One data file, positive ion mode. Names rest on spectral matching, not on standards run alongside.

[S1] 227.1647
95.0476[0.10]
99.0434[0.10] C5H7O2+
107.0843[0.13]
109.1016[0.23] C8H13+
121.0999[0.11]
123.0799[0.17] C8H11O+
127.0751[0.18] C7H11O2+
127.1112[0.29] C8H15O+
133.1003[0.23] C10H13+
151.1108[0.40] C10H15O+
167.1445[0.13]
169.0886[0.10]
173.1326[0.13] C13H17+
191.1074[0.10]
191.1418[0.27] C13H19O+
209.1536[1.00] C13H21O2+
210.1570[0.14]
227.1633[0.32] C13H23O3+ (precursor)
Call: Ion formula C13H23O3+; adduct and structure open. Confidence 1.00. It comes off at 186 s.

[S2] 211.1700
95.0852[0.17] C7H11+
107.0857[0.15] C8H11+
109.1012[0.90] C8H13+
119.0851[0.23]
123.0789[0.13]
123.1154[0.10]
133.1011[0.27] C10H13+
135.1163[1.00] C10H15+
136.1205[0.11]
137.0957[0.19] C9H13O+
151.1117[0.11] C10H15O+
151.1486[0.25] C11H19+
165.1622[0.12]
175.1474[0.68] C13H19+
176.1512[0.09]
193.1584[0.82] C13H21O+
195.1005[0.09]
211.1682[0.88] C13H23O2+ (precursor)
Call: Ion formula C13H23O2+; adduct and structure open. Confidence 1.00. It comes off at 204 s.

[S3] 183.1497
85.0644[0.02]
109.1009[0.01]
121.1004[0.01]
123.0417[0.01]
123.0791[0.02]
125.0962[0.01]
139.1165[0.02]
141.9567[0.01]
147.1202[0.02]
155.0695[0.01]
156.1391[1.00] C9H18NO+
157.1416[0.09]
163.0654[0.01]
165.0927[0.04]
167.1077[0.02]
167.1457[0.01]
172.0719[0.02]
183.1497[0.84] C10H19N2O+ (precursor)
Call: Ion formula C10H19N2O+; adduct and structure open. Confidence 0.97. It comes off at 206 s.

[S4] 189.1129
81.0717[0.02]
83.0857[0.03] C6H11+
97.1015[0.17] C7H13+
98.1046[0.04]
99.0815[0.02]
101.0963[0.06] C6H13O+
107.0857[0.05] C8H11+
108.0894[0.02]
109.1030[0.02]
125.0966[0.52] C8H13O+
126.0994[0.05]
135.0795[0.03] C9H11O+
143.1066[0.06] C8H15O2+
147.0805[0.02]
153.0885[0.05]
171.1017[0.58] C9H15O3+
172.1035[0.08]
189.1125[1.00] C9H17O4+ (precursor)
Call: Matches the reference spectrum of Azelaic acid. Formula C9H16O4, ion [M+H]+, structure O=C(O)CCCCCCCC(=O)O. It comes off at 206 s.

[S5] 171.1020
81.0687[0.15]
83.0855[0.20] C6H11+
87.0827[0.08]
93.0678[0.11]
93.0898[0.07]
95.0844[0.09]
97.1011[0.64] C7H13+
98.1070[0.07]
99.0082[0.06] C4H3O3+
107.0873[0.26]
109.0982[0.08]
125.0959[1.00] C8H13O+
126.1038[0.11]
135.0785[0.27]
140.0399[0.06]
153.0921[0.21] C9H13O2+
155.1067[0.19]
171.1003[0.48] C9H15O3+ (precursor)
Call: Ion formula C9H15O3+; adduct and structure open. Confidence 1.00. It comes off at 206 s.
Ranked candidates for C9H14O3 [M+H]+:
- 3-butyl-3-methyloxolane-2,5-dione, CCCCC1(C)CC(=O)OC1=O (0.06)
- 4-butyloxane-2,6-dione, CCCCC1CC(=O)OC(=O)C1 (0.04)
- none of these (0.90)

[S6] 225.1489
99.0442[0.10] C5H7O2+
109.1012[0.07] C8H13+
123.0809[0.05] C8H11O+
125.0954[0.07] C8H13O+
127.1112[0.12] C8H15O+
137.0957[0.21] C9H13O+
147.1153[0.05]
149.0969[0.15] C10H13O+
165.1273[0.08] C11H17O+
189.1275[0.08] C13H17O+
191.1042[0.08]
191.1432[0.10]
207.0995[0.08]
207.1384[1.00] C13H19O2+
208.1414[0.21]
209.1174[0.12] C12H17O3+
209.1520[0.14]
225.1480[0.85] C13H21O3+ (precursor)
Call: Ion formula C13H21O3+; adduct and structure open. Confidence 1.00. It comes off at 207 s.

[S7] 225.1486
95.0862[0.12] C7H11+
99.0425[0.21]
105.0716[0.10]
109.0992[0.06]
123.0815[0.10] C8H11O+
127.1139[0.08]
137.0954[0.31] C9H13O+
139.1115[0.07] C9H15O+
145.1021[0.07] C11H13+
147.0756[0.06]
149.0967[0.14] C10H13O+
163.1154[0.08]
167.1047[0.12]
183.1370[0.07] C11H19O2+
207.1382[1.00] C13H19O2+
208.1427[0.10]
209.1528[0.16]
225.1480[0.83] C13H21O3+ (precursor)
Call: C13H21O3+; most likely C13H20O3 as [M+H]+. No structure assigned. Confidence 0.93. It comes off at 209 s.

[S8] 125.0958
81.0699[0.11] C6H9+
83.0527[0.11]
83.0864[0.14] C6H11+
96.0866[0.09]
97.1017[0.33] C7H13+
107.0789[0.08]
113.0348[0.10]
125.0962[1.00] C8H13O+ (precursor)
Call: Ion formula C8H13O+; adduct and structure open. Confidence 0.99. It comes off at 220 s.

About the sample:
Listed for the study as a whole: Homo sapiens, environmental samples
Mass spectrometer: maXis
Preparation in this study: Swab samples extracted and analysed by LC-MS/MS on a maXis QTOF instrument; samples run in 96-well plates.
Material: house wall surface
Study: Amazon skin and environmental samples
Repository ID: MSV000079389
